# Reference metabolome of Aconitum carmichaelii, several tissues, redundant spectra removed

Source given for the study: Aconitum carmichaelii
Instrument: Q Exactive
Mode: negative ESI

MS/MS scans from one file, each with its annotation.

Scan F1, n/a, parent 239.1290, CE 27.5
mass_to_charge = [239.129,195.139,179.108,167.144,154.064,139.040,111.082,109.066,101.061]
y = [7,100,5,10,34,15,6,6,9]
ion = ["C13H19O4- (precursor)","C12H19O2- (CO2 lost)","C11H15O2- (C2H4O2 lost)","C11H19O- (C2O3 lost)","C8H10O3-•","C7H7O3-","C7H11O-","C7H9O-","C5H9O2-"]
Call: Likely formula C13H20O4 ([M-H]-, ion C13H19O4-). Estimated probability 0.99.
Chance of each structure for C13H20O4 [M-H]-: CC(C)CC(=O)C1=C(O)C(CC(C)C)OC1=O, p=0.07; CC(C)(C)C(=O)C1(O)OC(=O)C=C1C(C)(C)C (in silico), p=0.07; none of these, p=0.86

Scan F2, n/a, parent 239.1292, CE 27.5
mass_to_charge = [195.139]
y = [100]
ion = ["C12H19O2- (CO2 lost)"]
Call: Likely formula C13H20O4 ([M-H]-, ion C13H19O4-). Estimated probability 0.98.

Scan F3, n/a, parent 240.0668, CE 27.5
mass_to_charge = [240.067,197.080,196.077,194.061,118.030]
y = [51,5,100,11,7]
ion = ["C14H10NO3- (precursor)","","C13H10NO- (CO2 lost)","C13H8NO- (CH2O2 lost)","C7H4NO-"]
Call: Composition C14H10NO3-; not identified further. Estimated probability 1.00.

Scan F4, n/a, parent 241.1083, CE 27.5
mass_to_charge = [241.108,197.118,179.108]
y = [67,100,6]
ion = ["C12H17O5- (precursor)","C11H17O3- (CO2 lost)","C11H15O2- (CH2O3 lost)"]
Call: Likely formula C12H18O5 ([M-H]-, ion C12H17O5-). Estimated probability 1.00.

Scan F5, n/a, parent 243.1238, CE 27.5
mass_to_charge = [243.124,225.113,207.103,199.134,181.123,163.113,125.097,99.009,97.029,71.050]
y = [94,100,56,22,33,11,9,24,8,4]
ion = ["C12H19O5- (precursor)","C12H17O4- (H2O lost)","C12H15O3- (2 H2O lost)","C11H19O3- (CO2 lost)","C11H17O2- (CH2O3 lost)","C11H15O- (CH4O4 lost)","C8H13O-","C4H3O3-","C5H5O2-","C4H7O-"]
Call: C12H20O5, seen as [M-H]-. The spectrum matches 4-Oxododecanedioic acid, O=C(O)CCCCCCCC(=O)CCC(=O)O (MSI level 2).

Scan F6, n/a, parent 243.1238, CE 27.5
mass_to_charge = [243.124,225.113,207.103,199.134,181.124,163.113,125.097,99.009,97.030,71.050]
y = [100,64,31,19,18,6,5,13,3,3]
ion = ["C12H19O5- (precursor)","C12H17O4- (H2O lost)","C12H15O3- (2 H2O lost)","C11H19O3- (CO2 lost)","C11H17O2- (CH2O3 lost)","C11H15O- (CH4O4 lost)","C8H13O-","C4H3O3-","C5H5O2-","C4H7O-"]
Call: 4-Oxododecanedioic acid, C12H20O5, [M-H]-, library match (level 2). SMILES O=C(O)CCCCCCCC(=O)CCC(=O)O

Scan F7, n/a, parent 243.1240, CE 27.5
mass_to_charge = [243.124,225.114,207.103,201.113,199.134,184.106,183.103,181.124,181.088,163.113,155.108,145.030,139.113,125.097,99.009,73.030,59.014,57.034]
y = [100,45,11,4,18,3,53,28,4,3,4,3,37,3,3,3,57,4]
ion = ["C12H19O5- (precursor)","C12H17O4- (H2O lost)","C12H15O3- (2 H2O lost)","C10H17O4- (C2H2O lost)","C11H19O3- (CO2 lost)","","C10H15O3- (C2H4O2 lost)","C11H17O2- (CH2O3 lost)","C10H13O3- (C2H6O2 lost)","C11H15O- (CH4O4 lost)","C9H15O2- (C3H4O3 lost)","C9H5O2- (C3H14O3 lost)","C9H15O-","C8H13O-","C4H3O3-","C3H5O2-","C2H3O2-","C3H5O-"]
Call: Composition C12H19O5-; not identified further. Estimated probability 1.00.

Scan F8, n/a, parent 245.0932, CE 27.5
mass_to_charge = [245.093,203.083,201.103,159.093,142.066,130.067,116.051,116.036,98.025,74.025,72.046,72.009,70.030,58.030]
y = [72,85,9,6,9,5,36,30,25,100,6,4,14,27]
ion = ["C13H13N2O3- (precursor)","C11H11N2O2- (C2H2O lost)","C12H13N2O- (CO2 lost)","C10H11N2- (C3H2O3 lost)","C10H8N-","C9H8N-","C8H6N-","C4H6NO3-","C4H4NO2-","C2H4NO2- glycinate","C3H6NO-","C2H2NO2-","C3H4NO-","C2H4NO-"]
Call: [M-H]-, C13H14N2O3, CC(=O)NC(Cc1c[nH]c2ccccc12)C(=O)O, N-Acetyltryptophan [level 2]

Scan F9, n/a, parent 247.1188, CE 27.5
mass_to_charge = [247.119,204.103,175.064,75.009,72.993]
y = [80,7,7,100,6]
ion = ["C11H19O6- (precursor)","","","C2H3O3-","C2HO3-"]
Call: Likely formula C11H20O6 ([M-H]-, ion C11H19O6-). Estimated probability 0.95.
Chance of each structure for C11H20O6 [M-H]-: 2,3-dihydroxyundecanedioic acid, O=C(O)CCCCCCCC(O)C(O)C(=O)O, p=0.12; CCC(C)(C)C1OC(C(=O)O)C(O)C(O)C1O, p=0.06; 3,4,5-trihydroxy-6-pentan-2-yloxane-2-carboxylic acid, CCCC(C)C1OC(C(=O)O)C(O)C(O)C1O, p=0.03; none of these, p=0.79

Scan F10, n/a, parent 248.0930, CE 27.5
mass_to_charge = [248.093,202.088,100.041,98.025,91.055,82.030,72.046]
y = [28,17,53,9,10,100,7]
ion = ["C13H14NO4- (precursor)","C12H12NO2- (CH2O2 lost)","C4H6NO2-","C4H4NO2-","C7H7-","C4H4NO-","C3H6NO-"]
Call: Composition C13H14NO4-; not identified further. Estimated probability 1.00.

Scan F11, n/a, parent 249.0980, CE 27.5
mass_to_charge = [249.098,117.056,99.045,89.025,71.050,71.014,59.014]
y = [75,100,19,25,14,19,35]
ion = ["C10H17O7- (precursor)","C5H9O3-","C5H7O2-","C3H5O3-","C4H7O-","C3H3O2-","C2H3O2-"]
Call: Likely formula C10H18O7 ([M-H]-, ion C10H17O7-). Estimated probability 0.99.

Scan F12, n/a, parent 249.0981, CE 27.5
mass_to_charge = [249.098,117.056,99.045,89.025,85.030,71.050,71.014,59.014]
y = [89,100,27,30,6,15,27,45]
ion = ["C10H17O7- (precursor)","C5H9O3-","C5H7O2-","C3H5O3-","C4H5O2-","C4H7O-","C3H3O2-","C2H3O2-"]
Call: Likely formula C10H18O7 ([M-H]-, ion C10H17O7-). Estimated probability 0.99.

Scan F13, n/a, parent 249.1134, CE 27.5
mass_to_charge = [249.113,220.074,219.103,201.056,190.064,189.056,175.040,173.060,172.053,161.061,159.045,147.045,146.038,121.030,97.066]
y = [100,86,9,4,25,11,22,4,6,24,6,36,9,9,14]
ion = ["C14H17O4- (precursor)","C12H12O4-•","C13H15O3- (CH2O lost)","C12H9O3- (C2H8O lost)","C11H10O3-•","C11H9O3- (C3H8O lost)","C10H7O3- (C4H10O lost)","C11H9O2- (C3H8O2 lost)","","C10H9O2- (C4H8O2 lost)","C10H7O2- (C4H10O2 lost)","C9H7O2-","C9H6O2-•","C7H5O2-","C6H9O-"]
Call: Composition C14H17O4-; not identified further. Estimated probability 1.00.

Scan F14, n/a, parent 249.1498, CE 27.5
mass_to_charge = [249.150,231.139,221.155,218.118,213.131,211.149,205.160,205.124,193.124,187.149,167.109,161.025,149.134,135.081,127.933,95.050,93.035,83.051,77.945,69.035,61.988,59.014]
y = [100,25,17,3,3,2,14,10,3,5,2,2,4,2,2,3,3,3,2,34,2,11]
ion = ["C15H21O3- (precursor)","C15H19O2- (H2O lost)","C14H21O2- (CO lost)","","","","C14H21O- (CO2 lost)","C13H17O2- (C2H4O lost)","C12H17O2- (C3H4O lost)","C14H19- (CH2O3 lost)","","","C11H17-","C9H11O-","","C6H7O-","C6H5O-","C5H7O-","","C4H5O-","","C2H3O2-"]
Call: Likely formula C15H22O3 ([M-H]-, ion C15H21O3-). Estimated probability 0.98.

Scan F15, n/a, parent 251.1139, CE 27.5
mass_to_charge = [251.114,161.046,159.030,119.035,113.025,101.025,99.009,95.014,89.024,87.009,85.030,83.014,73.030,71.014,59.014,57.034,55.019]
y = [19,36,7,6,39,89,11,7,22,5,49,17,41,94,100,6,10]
ion = ["C10H19O7- (precursor)","C6H9O5- (C4H10O2 lost)","","C4H7O4-","C5H5O3-","C4H5O3-","C4H3O3-","C5H3O2-","C3H5O3-","C3H3O3-","C4H5O2-","C4H3O2-","C3H5O2-","C3H3O2-","C2H3O2-","C3H5O-","C3H3O-"]
Call: Likely formula C10H20O7 ([M-H]-, ion C10H19O7-). Estimated probability 0.98.

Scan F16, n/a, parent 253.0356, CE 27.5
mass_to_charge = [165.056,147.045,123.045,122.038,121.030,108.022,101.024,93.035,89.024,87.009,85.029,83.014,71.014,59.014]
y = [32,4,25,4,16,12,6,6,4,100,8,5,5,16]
ion = ["C9H9O3- (C2O4 lost)","C9H7O2-","C7H7O2-","","C7H5O2-","C6H4O2-•","C4H5O3-","C6H5O-","C3H5O3-","C3H3O3-","C4H5O2-","C4H3O2-","C3H3O2-","C2H3O2-"]
Call: Likely formula C11H10O7 ([M-H]-, ion C11H9O7-). Estimated probability 0.98.

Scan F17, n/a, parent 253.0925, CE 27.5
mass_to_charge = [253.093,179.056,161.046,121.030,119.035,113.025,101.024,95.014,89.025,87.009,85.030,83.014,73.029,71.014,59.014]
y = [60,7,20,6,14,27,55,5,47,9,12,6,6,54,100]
ion = ["C9H17O8- (precursor)","C6H11O6- (C3H6O2 lost)","C6H9O5- (C3H8O3 lost)","C7H5O2-","C4H7O4-","C5H5O3-","C4H5O3-","C5H3O2-","C3H5O3-","C3H3O3-","C4H5O2-","C4H3O2-","C3H5O2-","C3H3O2-","C2H3O2-"]
Call: Composition C9H17O8-; not identified further. Estimated probability 1.00.

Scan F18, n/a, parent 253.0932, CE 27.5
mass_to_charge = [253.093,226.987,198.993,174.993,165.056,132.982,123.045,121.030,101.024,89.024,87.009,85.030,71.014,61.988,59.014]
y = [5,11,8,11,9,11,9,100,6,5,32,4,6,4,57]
ion = ["C9H17O8- (precursor)","","","","","","C7H7O2-","C7H5O2-","C4H5O3-","C3H5O3-","C3H3O3-","C4H5O2-","C3H3O2-","","C2H3O2-"]
Call: Likely formula C7H14O6 ([M+CH3COO]-, ion C9H17O8-). Estimated probability 0.90.

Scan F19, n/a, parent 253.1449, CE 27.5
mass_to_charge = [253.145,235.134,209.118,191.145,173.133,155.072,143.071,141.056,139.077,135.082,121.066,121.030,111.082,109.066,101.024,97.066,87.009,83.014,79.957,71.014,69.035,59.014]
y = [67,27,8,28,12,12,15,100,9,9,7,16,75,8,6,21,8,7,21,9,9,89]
ion = ["C14H21O4- (precursor)","C14H19O3- (H2O lost)","C12H17O3- (C2H4O lost)","C13H19O- (CH2O3 lost)","C13H17- (CH4O4 lost)","C8H11O3- (C6H10O lost)","C7H11O3-","C7H9O3-","C8H11O2-","C9H11O-","C8H9O-","C7H5O2-","C7H11O-","C7H9O-","C4H5O3-","C6H9O-","C3H3O3-","C4H3O2-","","C3H3O2-","C4H5O-","C2H3O2-"]
Call: Composition C14H21O4-; not identified further. Estimated probability 1.00.

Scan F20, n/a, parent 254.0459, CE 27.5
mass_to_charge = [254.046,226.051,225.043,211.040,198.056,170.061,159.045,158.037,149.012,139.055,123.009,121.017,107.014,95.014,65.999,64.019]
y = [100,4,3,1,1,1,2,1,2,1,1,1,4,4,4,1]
ion = ["C14H8NO4- (precursor)","C13H8NO3- (CO lost)","C13H7NO3-•","C13H7O3- (HNCO lost)","C12H8NO2- (C2O2 lost)","C11H8NO- (C3O3 lost)","","C10H6O2-•","","C11H7-","","","","C5H3O2-","C3NO-","C4H2N-"]
Call: Likely formula C14H9NO4 ([M-H]-, ion C14H8NO4-). Estimated probability 0.99.
